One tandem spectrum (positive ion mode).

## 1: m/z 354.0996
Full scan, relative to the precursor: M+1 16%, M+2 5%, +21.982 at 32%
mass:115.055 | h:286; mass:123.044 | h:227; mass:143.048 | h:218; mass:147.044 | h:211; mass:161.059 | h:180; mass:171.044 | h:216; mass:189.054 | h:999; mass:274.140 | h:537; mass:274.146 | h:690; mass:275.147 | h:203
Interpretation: Ion C16H20NO6S+, likely [M+H]+ of C16H19NO6S; structure open. Confidence 0.92. Observed at 6.6 min. Collision energy 15.
Peaks: 115.055 C9H7+ | 123.044 C7H7O2+ | 143.048 C10H7O+ | 147.044 C9H7O2+ | 161.059 C10H9O2+ | 171.044 C11H7O2+ | 189.054 C11H9O3+ | 274.146 C16H20NO3+ (SO3 lost)

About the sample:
Acquired on: Waters SYNAPT G2-S
